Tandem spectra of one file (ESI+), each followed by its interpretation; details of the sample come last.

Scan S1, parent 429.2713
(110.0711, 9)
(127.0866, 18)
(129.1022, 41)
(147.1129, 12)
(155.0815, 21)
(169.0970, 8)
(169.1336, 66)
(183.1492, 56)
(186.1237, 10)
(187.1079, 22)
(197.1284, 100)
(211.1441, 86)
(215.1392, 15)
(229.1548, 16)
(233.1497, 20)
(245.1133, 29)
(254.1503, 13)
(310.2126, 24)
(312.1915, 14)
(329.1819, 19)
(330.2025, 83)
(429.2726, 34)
Ion formula C20H37N4O6+; adduct and structure open. Likely class: Polypeptides. Confidence 0.99. It comes off at 93 s.
Peaks: 429.2726: precursor; 330.2025: C15H28N3O5+ loss of C5H9NO; 329.1819: C14H25N4O5+ loss of C6H12O; 312.1915: C15H26N3O4+ loss of C5H11NO2; 310.2126: C16H28N3O3+ loss of C4H9NO3; 254.1503: C12H20N3O3+ loss of C8H17NO3; 245.1133: C10H17N2O5+ loss of C10H20N2O; 233.1497: C10H21N2O4+ loss of C10H16N2O2; 229.1548: C11H21N2O3+; 215.1392: C10H19N2O3+; 211.1441: C11H19N2O2+; 197.1284: C10H17N2O2+; 187.1079: C8H15N2O3+; 186.1237: C8H16N3O2+; 183.1492: C10H19N2O+; 169.1336: C9H17N2O+; 169.0970: C8H13N2O2+; 155.0815: C7H11N2O2+; 147.1129: C6H15N2O2+; 127.0866: C6H11N2O+; 110.0711: C5H8N3+

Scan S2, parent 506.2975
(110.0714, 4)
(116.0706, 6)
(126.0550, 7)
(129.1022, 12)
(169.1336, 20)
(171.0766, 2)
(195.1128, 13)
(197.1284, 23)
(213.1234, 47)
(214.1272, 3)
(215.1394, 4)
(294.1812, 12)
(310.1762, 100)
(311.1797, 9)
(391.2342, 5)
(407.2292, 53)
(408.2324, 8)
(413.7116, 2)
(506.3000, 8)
Ion C25H40N5O6+, likely [M+H]+ of C25H39N5O6; structure open. Likely class: Polypeptides. Confidence 0.99. It comes off at 95 s.
Possible structures for C25H39N5O6 [M+H]+ (probability): CC(C)C(N)C(=O)N1CCCC1C(=O)N1CCCC1C(=O)N1CCCC1C(=O)N1CCCC1C(=O)O (in silico) (20%); none of these (80%)
Peaks: 506.3000: precursor; 407.2292: C20H31N4O5+ loss of C5H9NO; 391.2342: C20H31N4O4+ loss of C5H9NO2; 310.1762: C15H24N3O4+ loss of C10H16N2O2; 294.1812: C15H24N3O3+; 213.1234: C10H17N2O3+; 197.1284: C10H17N2O2+; 195.1128: C10H15N2O2+; 169.1336: C9H17N2O+; 126.0550: C6H8NO2+; 116.0706: C5H10NO2+

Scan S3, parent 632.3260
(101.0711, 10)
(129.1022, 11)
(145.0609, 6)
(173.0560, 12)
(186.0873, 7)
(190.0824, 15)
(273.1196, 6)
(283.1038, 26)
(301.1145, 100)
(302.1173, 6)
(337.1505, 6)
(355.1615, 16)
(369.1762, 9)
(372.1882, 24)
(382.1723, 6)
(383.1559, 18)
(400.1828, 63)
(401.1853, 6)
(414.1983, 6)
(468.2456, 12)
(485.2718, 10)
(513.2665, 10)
Ion C26H46N7O11+, likely [M+H]+ of C26H45N7O11; structure open. Confidence 0.91. It comes off at 96 s.
Peaks: 513.2665: C22H37N6O8+ loss of C4H9NO3; 301.1145: C11H17N4O6+; 283.1038: C11H15N4O5+; 273.1196: C10H17N4O5+; 190.0824: C6H12N3O4+; 186.0873: C7H12N3O3+; 173.0560: C6H9N2O4+; 145.0609: C5H9N2O3+; 101.0711: C4H9N2O+

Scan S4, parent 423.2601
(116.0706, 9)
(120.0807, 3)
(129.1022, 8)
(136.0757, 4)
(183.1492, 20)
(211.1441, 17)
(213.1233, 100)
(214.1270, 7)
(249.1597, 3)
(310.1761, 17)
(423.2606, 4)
Ion C21H35N4O5+, likely [M+H]+ of C21H34N4O5; structure open. Likely class: Polypeptides. Confidence 0.95. It comes off at 97 s.
Possible structures for C21H34N4O5 [M+H]+ (probability): CC(C)CC(N)C(=O)N1CCCC1C(=O)N1CCCC1C(=O)N1CCCC1C(=O)O (in silico) (12%); CCC(C)C(N)C(=O)N1CCCC1C(=O)N1CCCC1C(=O)N1CCCC1C(=O)O (in silico) (9%); none of these (79%)
Peaks: 423.2606: precursor; 310.1761: C15H24N3O4+ loss of C6H11NO; 213.1233: C10H17N2O3+; 211.1441: C11H19N2O2+; 183.1492: C10H19N2O+; 136.0757: C8H10NO+; 116.0706: C5H10NO2+

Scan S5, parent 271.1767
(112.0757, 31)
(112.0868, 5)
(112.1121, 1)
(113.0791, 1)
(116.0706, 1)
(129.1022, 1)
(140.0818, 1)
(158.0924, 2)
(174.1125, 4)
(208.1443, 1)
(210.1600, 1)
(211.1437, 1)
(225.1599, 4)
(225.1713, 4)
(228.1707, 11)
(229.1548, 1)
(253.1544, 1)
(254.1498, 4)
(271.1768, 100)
Tentative composition C12H23N4O3+. Confidence 0.59. It comes off at 97 s.
Peaks: 271.1768: precursor; 254.1498: C12H20N3O3+ loss of NH3; 228.1707: C11H22N3O2+ loss of HNCO; 225.1713: C11H21N4O+ loss of CH2O2; 174.1125: C8H16NO3+ loss of C4H7N3; 158.0924: C6H12N3O2+ loss of C6H11NO; 112.0868: C5H10N3+ loss of C7H13NO3; 112.0757: C6H10NO+ loss of C6H13N3O2

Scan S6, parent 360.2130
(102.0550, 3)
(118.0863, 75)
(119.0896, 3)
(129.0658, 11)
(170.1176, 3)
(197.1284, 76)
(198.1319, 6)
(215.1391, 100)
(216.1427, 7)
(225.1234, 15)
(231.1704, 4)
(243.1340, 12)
Ion C16H30N3O6+, likely [M+H]+ of C16H29N3O6; structure open. Confidence 1.00. It comes off at 101 s.
Possible structures for C16H29N3O6 [M+H]+ (probability): Glu-Leu-Val, CC(C)CC(NC(=O)C(N)CCC(=O)O)C(=O)NC(C(=O)O)C(C)C (20%); Glu-Ile-Val, CCC(C)C(NC(=O)C(N)CCC(=O)O)C(=O)NC(C(=O)O)C(C)C (7%); none of these (73%)
Peaks: 243.1340: C11H19N2O4+ loss of C5H11NO2; 231.1704: C11H23N2O3+ loss of C5H7NO3; 225.1234: C11H17N2O3+ loss of C5H13NO3; 215.1391: C10H19N2O3+ loss of C6H11NO3; 197.1284: C10H17N2O2+ loss of C6H13NO4; 129.0658: C5H9N2O2+; 118.0863: C5H12NO2+

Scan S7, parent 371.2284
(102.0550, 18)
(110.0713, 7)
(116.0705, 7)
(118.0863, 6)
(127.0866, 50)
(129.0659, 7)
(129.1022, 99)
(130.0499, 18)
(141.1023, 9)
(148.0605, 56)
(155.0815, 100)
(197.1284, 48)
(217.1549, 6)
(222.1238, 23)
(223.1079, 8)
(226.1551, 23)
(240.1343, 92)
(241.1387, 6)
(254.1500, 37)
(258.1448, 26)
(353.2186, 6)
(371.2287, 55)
Ion C17H31N4O5+, likely [M+H]+ of C17H30N4O5; structure open. Likely class: Polypeptides. Confidence 0.96. It comes off at 102 s.
Peaks: 371.2287: precursor; 353.2186: C17H29N4O4+ loss of H2O; 258.1448: C11H20N3O4+ loss of C6H11NO; 254.1500: C12H20N3O3+ loss of C5H11NO2; 240.1343: C11H18N3O3+ loss of C6H13NO2; 226.1551: C11H20N3O2+ loss of C6H11NO3; 223.1079: C11H15N2O3+ loss of C6H16N2O2; 222.1238: C11H16N3O2+ loss of C6H15NO3; 217.1549: C10H21N2O3+ loss of C7H10N2O2; 197.1284: C10H17N2O2+ loss of C7H14N2O3; 155.0815: C7H11N2O2+; 148.0605: C5H10NO4+; 141.1023: C7H13N2O+; 130.0499: C5H8NO3+; 129.0659: C5H9N2O2+; 127.0866: C6H11N2O+; 118.0863: C5H12NO2+; 116.0705: C5H10NO2+; 110.0713: C5H8N3+; 102.0550: C4H8NO2+

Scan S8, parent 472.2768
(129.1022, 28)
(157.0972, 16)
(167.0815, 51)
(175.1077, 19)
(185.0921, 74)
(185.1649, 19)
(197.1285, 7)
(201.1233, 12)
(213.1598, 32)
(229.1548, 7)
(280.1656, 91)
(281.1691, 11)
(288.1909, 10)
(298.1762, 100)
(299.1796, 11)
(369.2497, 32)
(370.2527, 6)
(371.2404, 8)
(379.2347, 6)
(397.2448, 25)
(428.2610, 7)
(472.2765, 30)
Ion C21H38N5O7+, likely [M+H]+ of C21H37N5O7; structure open. Confidence 0.97. It comes off at 103 s.
Peaks: 472.2765: precursor; 397.2448: C19H33N4O5+ loss of C2H5NO2; 379.2347: C19H31N4O4+ loss of C2H7NO3; 369.2497: C18H33N4O4+ loss of C3H5NO3; 298.1762: C14H24N3O4+ loss of C7H14N2O3; 288.1909: C13H26N3O4+ loss of C8H12N2O3; 280.1656: C14H22N3O3+ loss of C7H16N2O4; 229.1548: C11H21N2O3+; 213.1598: C11H21N2O2+; 201.1233: C9H17N2O3+; 197.1285: C10H17N2O2+; 185.1649: C10H21N2O+; 185.0921: C8H13N2O3+; 175.1077: C7H15N2O3+; 167.0815: C8H11N2O2+; 157.0972: C7H13N2O2+

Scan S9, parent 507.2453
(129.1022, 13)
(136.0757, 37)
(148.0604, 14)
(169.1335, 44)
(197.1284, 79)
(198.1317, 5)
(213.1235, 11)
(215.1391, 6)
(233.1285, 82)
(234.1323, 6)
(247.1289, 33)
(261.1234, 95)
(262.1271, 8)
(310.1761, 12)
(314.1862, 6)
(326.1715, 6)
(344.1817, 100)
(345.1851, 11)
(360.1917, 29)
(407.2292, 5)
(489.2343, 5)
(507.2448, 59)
Ion C24H35N4O8+, likely [M+H]+ of C24H34N4O8; structure open. Likely class: Polypeptides. Confidence 1.00. It comes off at 103 s.
Possible structures for C24H34N4O8 [M+H]+ (probability): CC(C)C(NC(=O)C1CCCN1C(=O)C(N)Cc1ccc(O)cc1)C(=O)NC(CCC(=O)O)C(=O)O (in silico) (16%); none of these (84%)
Peaks: 507.2448: precursor; 489.2343: C24H33N4O7+ loss of H2O; 407.2292: C20H31N4O5+ loss of C4H4O3; 360.1917: C19H26N3O4+ loss of C5H9NO4; 344.1817: C15H26N3O6+ loss of C9H9NO2; 326.1715: C15H24N3O5+ loss of C9H11NO3; 314.1862: C18H24N3O2+ loss of C6H11NO6; 310.1761: C15H24N3O4+ loss of C9H11NO4; 261.1234: C14H17N2O3+; 247.1289: C10H19N2O5+; 233.1285: C13H17N2O2+; 215.1391: C10H19N2O3+; 213.1235: C10H17N2O3+; 197.1284: C10H17N2O2+; 169.1335: C9H17N2O+; 148.0604: C5H10NO4+; 136.0757: C8H10NO+

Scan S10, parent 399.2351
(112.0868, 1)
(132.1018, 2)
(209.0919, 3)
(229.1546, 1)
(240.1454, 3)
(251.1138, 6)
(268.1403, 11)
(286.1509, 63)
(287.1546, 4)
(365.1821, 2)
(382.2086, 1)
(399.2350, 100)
Ion C17H31N6O5+, likely [M+H]+ of C17H30N6O5; structure open. Confidence 0.97. It comes off at 104 s.
Peaks: 399.2350: precursor; 286.1509: C11H20N5O4+ loss of C6H11NO; 268.1403: C11H18N5O3+ loss of C6H13NO2; 251.1138: C11H15N4O3+ loss of C6H16N2O2; 240.1454: C10H18N5O2+ loss of C7H13NO3; 209.0919: C10H13N2O3+ loss of C7H18N4O2

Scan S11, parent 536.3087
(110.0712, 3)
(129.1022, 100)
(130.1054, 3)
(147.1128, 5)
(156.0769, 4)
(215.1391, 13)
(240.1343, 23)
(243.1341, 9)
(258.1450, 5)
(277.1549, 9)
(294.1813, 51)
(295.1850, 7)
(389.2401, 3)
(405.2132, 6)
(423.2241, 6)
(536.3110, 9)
Ion C26H42N5O7+, likely [M+H]+ of C26H41N5O7; structure open. Confidence 0.99. It comes off at 106 s.
Peaks: 536.3110: precursor; 423.2241: C20H31N4O6+ loss of C6H11NO; 405.2132: C20H29N4O5+ loss of C6H13NO2; 294.1813: C15H24N3O3+; 277.1549: C15H21N2O3+; 258.1450: C11H20N3O4+; 243.1341: C11H19N2O4+; 240.1343: C11H18N3O3+; 215.1391: C10H19N2O3+; 156.0769: C6H10N3O2+; 147.1128: C6H15N2O2+

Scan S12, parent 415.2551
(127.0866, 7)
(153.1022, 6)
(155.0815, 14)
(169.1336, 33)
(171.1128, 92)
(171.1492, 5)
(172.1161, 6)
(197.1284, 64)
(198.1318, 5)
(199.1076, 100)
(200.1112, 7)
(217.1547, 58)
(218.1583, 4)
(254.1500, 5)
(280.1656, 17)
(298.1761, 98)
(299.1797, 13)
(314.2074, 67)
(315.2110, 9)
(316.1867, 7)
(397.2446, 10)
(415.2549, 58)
Ion C19H35N4O6+, likely [M+H]+ of C19H34N4O6; structure open. Likely class: Polypeptides. Confidence 1.00. It comes off at 109 s.
Possible structures for C19H34N4O6 [M+H]+ (probability): CC(C)C(NC(=O)C(NC(=O)C1CCCN1C(=O)C(N)C(C)O)C(C)C)C(=O)O (in silico) (18%); none of these (82%)
Peaks: 415.2549: precursor; 397.2446: C19H33N4O5+ loss of H2O; 316.1867: C14H26N3O5+ loss of C5H9NO; 314.2074: C15H28N3O4+ loss of C4H7NO2; 298.1761: C14H24N3O4+ loss of C5H11NO2; 280.1656: C14H22N3O3+ loss of C5H13NO3; 254.1500: C12H20N3O3+ loss of C7H15NO3; 217.1547: C10H21N2O3+ loss of C9H14N2O3; 199.1076: C9H15N2O3+; 197.1284: C10H17N2O2+; 171.1492: C9H19N2O+; 171.1128: C8H15N2O2+; 169.1336: C9H17N2O+; 155.0815: C7H11N2O2+; 153.1022: C8H13N2O+; 127.0866: C6H11N2O+

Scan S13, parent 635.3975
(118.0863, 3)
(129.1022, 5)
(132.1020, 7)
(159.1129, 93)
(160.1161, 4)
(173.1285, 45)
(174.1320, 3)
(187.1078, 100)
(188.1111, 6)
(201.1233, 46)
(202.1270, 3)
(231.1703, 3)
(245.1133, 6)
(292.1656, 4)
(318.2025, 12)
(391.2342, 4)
Ion formula C28H55N6O10+; adduct and structure open. Confidence 0.98. It comes off at 112 s.
Peaks: 391.2342: C19H35O8+; 318.2025: C14H28N3O5+; 292.1656: C15H22N3O3+; 245.1133: C10H17N2O5+; 201.1233: C9H17N2O3+; 187.1078: C8H15N2O3+; 173.1285: C8H17N2O2+; 159.1129: C7H15N2O2+; 132.1020: C6H14NO2+

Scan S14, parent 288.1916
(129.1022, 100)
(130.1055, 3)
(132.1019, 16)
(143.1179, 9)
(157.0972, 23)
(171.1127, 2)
Ion C13H26N3O4+, likely [M+H]+ of C13H25N3O4; structure open. Likely class: Carboxylic acids and derivatives. Confidence 0.96. It comes off at 113 s.
Possible structures for C13H25N3O4 [M+H]+ (probability): Gly-Val-Leu, CC(C)CC(NC(=O)C(NC(=O)CN)C(C)C)C(=O)O (32%); Gly-Val-Ile, CCC(C)C(NC(=O)C(NC(=O)CN)C(C)C)C(=O)O (7%); none of these (61%)
Peaks: 157.0972: C7H13N2O2+ loss of C6H13NO2; 143.1179: C7H15N2O+ loss of C6H11NO3; 132.1019: C6H14NO2+ loss of C7H12N2O2

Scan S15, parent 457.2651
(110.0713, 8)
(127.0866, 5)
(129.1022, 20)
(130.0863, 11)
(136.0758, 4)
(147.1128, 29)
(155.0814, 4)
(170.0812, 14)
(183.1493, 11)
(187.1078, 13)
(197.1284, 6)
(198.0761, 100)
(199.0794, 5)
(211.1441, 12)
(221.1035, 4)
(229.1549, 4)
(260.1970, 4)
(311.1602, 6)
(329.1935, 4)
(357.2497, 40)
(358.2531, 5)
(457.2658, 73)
Ion C21H37N4O7+, likely [M+H]+ of C21H36N4O7; structure open. Likely class: Polypeptides. Confidence 1.00. It comes off at 113 s.
Peaks: 457.2658: precursor; 357.2497: C17H33N4O4+ loss of C4H4O3; 311.1602: C15H23N2O5+ loss of C6H14N2O2; 260.1970: C12H26N3O3+ loss of C9H11NO4; 221.1035: C10H13N4O2+; 211.1441: C11H19N2O2+; 198.0761: C9H12NO4+; 197.1284: C10H17N2O2+; 187.1078: C8H15N2O3+; 183.1493: C10H19N2O+; 170.0812: C8H12NO3+; 147.1128: C6H15N2O2+; 130.0863: C6H12NO2+; 127.0866: C6H11N2O+; 110.0713: C5H8N3+

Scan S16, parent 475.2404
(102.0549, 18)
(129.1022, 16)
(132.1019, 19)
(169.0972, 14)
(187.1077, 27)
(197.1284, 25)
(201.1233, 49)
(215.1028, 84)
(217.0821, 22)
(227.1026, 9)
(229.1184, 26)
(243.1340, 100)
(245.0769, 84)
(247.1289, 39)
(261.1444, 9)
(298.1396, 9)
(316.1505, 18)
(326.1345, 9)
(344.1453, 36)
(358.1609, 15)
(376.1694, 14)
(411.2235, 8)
Ion C20H35N4O9+, likely [M+H]+ of C20H34N4O9; structure open. Likely class: Polypeptides. Confidence 0.97. It comes off at 114 s.
Peaks: 411.2235: C19H31N4O6+ loss of CH2O2 + H2O; 358.1609: C15H24N3O7+ loss of C5H11NO2; 344.1453: C14H22N3O7+ loss of C6H13NO2; 326.1345: C14H20N3O6+ loss of C6H15NO3; 316.1505: C13H22N3O6+ loss of C7H13NO3; 298.1396: C13H20N3O5+ loss of C7H15NO4; 261.1444: C11H21N2O5+; 247.1289: C10H19N2O5+; 245.0769: C9H13N2O6+; 243.1340: C11H19N2O4+; 229.1184: C10H17N2O4+; 227.1026: C10H15N2O4+; 217.0821: C8H13N2O5+; 215.1028: C9H15N2O4+; 201.1233: C9H17N2O3+; 197.1284: C10H17N2O2+; 187.1077: C8H15N2O3+; 169.0972: C8H13N2O2+; 132.1019: C6H14NO2+; 102.0549: C4H8NO2+

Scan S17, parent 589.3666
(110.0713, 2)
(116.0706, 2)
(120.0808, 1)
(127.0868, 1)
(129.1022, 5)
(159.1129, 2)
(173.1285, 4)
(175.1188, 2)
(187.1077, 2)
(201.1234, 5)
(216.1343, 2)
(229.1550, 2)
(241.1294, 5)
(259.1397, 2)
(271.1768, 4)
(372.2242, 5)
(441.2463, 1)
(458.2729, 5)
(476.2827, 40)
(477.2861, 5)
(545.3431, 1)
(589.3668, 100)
Ion C25H49N8O8+, likely [M+H]+ of C25H48N8O8; structure open. Confidence 0.96. It comes off at 115 s.
Peaks: 589.3668: precursor; 476.2827: C19H38N7O7+ loss of C6H11NO; 458.2729: C19H36N7O6+ loss of C6H13NO2; 372.2242: C16H30N5O5+; 271.1768: C12H23N4O3+; 229.1550: C11H21N2O3+; 216.1343: C9H18N3O3+; 201.1234: C9H17N2O3+; 187.1077: C8H15N2O3+; 175.1188: C6H15N4O2+; 173.1285: C8H17N2O2+; 116.0706: C5H10NO2+; 110.0713: C5H8N3+

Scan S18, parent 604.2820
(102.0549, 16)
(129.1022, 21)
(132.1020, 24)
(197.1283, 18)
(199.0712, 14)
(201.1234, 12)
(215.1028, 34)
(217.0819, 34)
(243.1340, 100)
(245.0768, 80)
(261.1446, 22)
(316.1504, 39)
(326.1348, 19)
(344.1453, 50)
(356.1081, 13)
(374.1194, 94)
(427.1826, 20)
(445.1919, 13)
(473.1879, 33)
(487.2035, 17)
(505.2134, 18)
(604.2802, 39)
Ion C25H42N5O12+, likely [M+H]+ of C25H41N5O12; structure open. Likely class: Carboxylic acids and derivatives. Confidence 1.00. It comes off at 118 s.
Peaks: 604.2802: precursor; 505.2134: C20H33N4O11+ loss of C5H9NO; 487.2035: C20H31N4O10+ loss of C5H11NO2; 473.1879: C19H29N4O10+ loss of C6H13NO2; 445.1919: C18H29N4O9+ loss of C7H13NO3; 374.1194: C14H20N3O9+; 356.1081: C14H18N3O8+; 344.1453: C14H22N3O7+; 326.1348: C14H20N3O6+; 316.1504: C13H22N3O6+; 261.1446: C11H21N2O5+; 245.0768: C9H13N2O6+; 243.1340: C11H19N2O4+; 217.0819: C8H13N2O5+; 215.1028: C9H15N2O4+; 201.1234: C9H17N2O3+; 199.0712: C8H11N2O4+; 197.1283: C10H17N2O2+; 132.1020: C6H14NO2+; 102.0549: C4H8NO2+

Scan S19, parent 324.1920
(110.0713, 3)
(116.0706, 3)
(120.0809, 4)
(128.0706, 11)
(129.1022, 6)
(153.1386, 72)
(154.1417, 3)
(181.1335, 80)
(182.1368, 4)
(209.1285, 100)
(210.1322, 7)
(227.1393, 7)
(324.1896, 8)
Ion C16H26N3O4+, likely [M+H]+ of C16H25N3O4; structure open. Likely class: Carboxylic acids and derivatives. Confidence 0.98. It comes off at 118 s.
Peaks: 324.1896: precursor; 227.1393: C11H19N2O3+ loss of C5H7NO; 209.1285: C11H17N2O2+ loss of C5H9NO2; 181.1335: C10H17N2O+ loss of C6H9NO3; 153.1386: C9H17N2+ loss of C7H9NO4; 128.0706: C6H10NO2+ loss of C10H16N2O2

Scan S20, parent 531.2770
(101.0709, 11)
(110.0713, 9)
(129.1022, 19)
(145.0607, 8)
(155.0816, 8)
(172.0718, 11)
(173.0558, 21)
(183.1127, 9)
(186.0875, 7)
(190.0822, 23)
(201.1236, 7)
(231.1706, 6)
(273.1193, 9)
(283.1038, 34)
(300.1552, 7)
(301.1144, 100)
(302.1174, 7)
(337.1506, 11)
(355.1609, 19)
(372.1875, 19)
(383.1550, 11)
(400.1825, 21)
Ion C22H39N6O9+, likely [M+H]+ of C22H38N6O9; structure open. Confidence 0.92. It comes off at 121 s.
Peaks: 400.1825: C16H26N5O7+ loss of C6H13NO2; 383.1550: C16H23N4O7+ loss of C6H16N2O2; 372.1875: C15H26N5O6+ loss of C7H13NO3; 355.1609: C15H23N4O6+ loss of C7H16N2O3; 301.1144: C11H17N4O6+; 300.1552: C13H22N3O5+; 283.1038: C11H15N4O5+; 231.1706: C11H23N2O3+; 201.1236: C9H17N2O3+; 190.0822: C6H12N3O4+; 186.0875: C7H12N3O3+; 183.1127: C9H15N2O2+; 173.0558: C6H9N2O4+; 172.0718: C6H10N3O3+; 155.0816: C7H11N2O2+; 145.0607: C5H9N2O3+; 110.0713: C5H8N3+; 101.0709: C4H9N2O+

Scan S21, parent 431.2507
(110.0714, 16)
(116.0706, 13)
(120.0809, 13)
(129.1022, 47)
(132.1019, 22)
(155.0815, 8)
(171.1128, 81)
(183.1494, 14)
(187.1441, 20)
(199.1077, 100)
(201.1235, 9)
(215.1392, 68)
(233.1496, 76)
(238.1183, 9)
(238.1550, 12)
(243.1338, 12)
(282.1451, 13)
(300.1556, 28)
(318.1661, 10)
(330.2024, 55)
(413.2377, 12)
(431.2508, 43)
Ion C19H35N4O7+, likely [M+H]+ of C19H34N4O7; structure open. Likely class: Polypeptides. Confidence 0.99. It comes off at 123 s.
Peaks: 431.2508: precursor; 330.2024: C15H28N3O5+ loss of C4H7NO2; 318.1661: C13H24N3O6+ loss of C6H11NO; 300.1556: C13H22N3O5+ loss of C6H13NO2; 282.1451: C13H20N3O4+ loss of C6H15NO3; 243.1338: C11H19N2O4+ loss of C8H16N2O3; 238.1550: C12H20N3O2+ loss of C7H15NO5; 238.1183: C11H16N3O3+ loss of C8H19NO4; 233.1496: C10H21N2O4+ loss of C9H14N2O3; 215.1392: C10H19N2O3+; 201.1235: C9H17N2O3+; 199.1077: C9H15N2O3+; 187.1441: C9H19N2O2+; 183.1494: C10H19N2O+; 171.1128: C8H15N2O2+; 155.0815: C7H11N2O2+; 132.1019: C6H14NO2+; 120.0809: C8H10N+; 116.0706: C5H10NO2+; 110.0714: C5H8N3+

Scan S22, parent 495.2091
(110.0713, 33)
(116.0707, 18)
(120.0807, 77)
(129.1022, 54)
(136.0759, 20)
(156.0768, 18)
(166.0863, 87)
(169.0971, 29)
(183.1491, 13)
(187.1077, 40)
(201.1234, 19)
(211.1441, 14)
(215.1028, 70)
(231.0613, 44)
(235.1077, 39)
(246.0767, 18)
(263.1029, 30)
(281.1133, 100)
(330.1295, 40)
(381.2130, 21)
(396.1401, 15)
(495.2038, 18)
Ion C22H31N4O9+, likely [M+H]+ of C22H30N4O9; structure open. Likely class: Polypeptides. Confidence 0.97. It comes off at 123 s.
Possible structures for C22H30N4O9 [M+H]+ (probability): CC(C)C(N)C(=O)NC(CC(=O)O)C(=O)NC(CC(=O)O)C(=O)NC(Cc1ccccc1)C(=O)O (in silico) (16%); none of these (84%)
Peaks: 495.2038: precursor; 396.1401: C17H22N3O8+ loss of C5H9NO; 381.2130: C18H29N4O5+ loss of C4H2O4; 330.1295: C13H20N3O7+ loss of C9H11NO2; 281.1133: C13H17N2O5+; 263.1029: C13H15N2O4+; 246.0767: C13H12NO4+; 235.1077: C12H15N2O3+; 231.0613: C8H11N2O6+; 215.1028: C9H15N2O4+; 211.1441: C11H19N2O2+; 201.1234: C9H17N2O3+; 187.1077: C8H15N2O3+; 183.1491: C10H19N2O+; 169.0971: C8H13N2O2+; 166.0863: C9H12NO2+; 156.0768: C6H10N3O2+; 136.0759: C8H10NO+; 120.0807: C8H10N+; 116.0707: C5H10NO2+; 110.0713: C5H8N3+

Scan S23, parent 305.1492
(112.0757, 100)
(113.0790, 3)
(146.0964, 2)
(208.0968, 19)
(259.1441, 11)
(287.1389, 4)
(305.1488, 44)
Ion C16H21N2O4+, likely [M+H]+ of C16H20N2O4; structure open. Likely class: Carboxylic acids and derivatives. Confidence 0.97. It comes off at 123 s.
Possible structures for C16H20N2O4 [M+H]+ (probability): CC(=O)N1CCCC1C(=O)NC(Cc1ccccc1)C(=O)O (23%); CC(=O)NC(Cc1ccccc1)C(=O)N1CCCC1C(=O)O (4%); none of these (73%)
Peaks: 305.1488: precursor; 259.1441: C15H19N2O2+ loss of CH2O2; 208.0968: C11H14NO3+ loss of C5H7NO; 112.0757: C6H10NO+ loss of C10H11NO3

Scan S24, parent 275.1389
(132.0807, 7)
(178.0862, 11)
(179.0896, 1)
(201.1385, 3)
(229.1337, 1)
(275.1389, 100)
Ion C15H19N2O3+, likely [M+H]+ of C15H18N2O3; structure open. Confidence 0.90. It comes off at 126 s.
Possible structures for C15H18N2O3 [M+H]+ (probability): O=C(O)C1Cc2ccccc2CN1C(=O)C1CCCN1 (16%); O=C(O)C1c2ccccc2CCN1C(=O)C1CCCN1 (5%); O=C(O)C1CCCN1C(=O)C1Cc2ccccc2CN1 (3%); none of these (76%)
Peaks: 275.1389: precursor; 229.1337: C14H17N2O+ loss of CH2O2; 201.1385: C13H17N2+ loss of C2H2O3; 178.0862: C10H12NO2+ loss of C5H7NO; 132.0807: C9H10N+ loss of C6H9NO3

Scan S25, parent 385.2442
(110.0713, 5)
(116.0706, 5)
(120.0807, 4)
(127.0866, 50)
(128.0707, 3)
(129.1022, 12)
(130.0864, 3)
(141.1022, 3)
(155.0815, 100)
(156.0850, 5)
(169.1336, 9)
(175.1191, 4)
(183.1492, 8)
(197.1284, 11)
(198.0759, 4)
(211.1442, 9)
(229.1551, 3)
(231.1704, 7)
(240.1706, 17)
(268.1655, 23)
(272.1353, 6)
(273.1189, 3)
Ion C18H33N4O5+, likely [M+H]+ of C18H32N4O5; structure open. Likely class: Polypeptides. Confidence 1.00. It comes off at 127 s.
Peaks: 268.1655: C13H22N3O3+ loss of C5H11NO2; 240.1706: C12H22N3O2+ loss of C6H11NO3; 231.1704: C11H23N2O3+ loss of C7H10N2O2; 211.1442: C11H19N2O2+ loss of C7H14N2O3; 197.1284: C10H17N2O2+ loss of C8H16N2O3; 183.1492: C10H19N2O+; 169.1336: C9H17N2O+; 155.0815: C7H11N2O2+; 127.0866: C6H11N2O+; 120.0807: C8H10N+; 116.0706: C5H10NO2+; 110.0713: C5H8N3+

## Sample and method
Sample origin: Variovorax sp. BK460
Acquired on: Q Exactive
Study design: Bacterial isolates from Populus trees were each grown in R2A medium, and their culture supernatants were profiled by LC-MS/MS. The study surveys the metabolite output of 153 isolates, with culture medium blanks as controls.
Sample metadata: method: C18 reverse phase, positive mode, Q Exactive; medium: R2A; strain: Variovorax sp. BK460; material: culture supernatant; extract: methanol-water (1:1)
Dataset: Populus trees 153 microbial isolates
Tags: Populus tree, Plant-microbiome
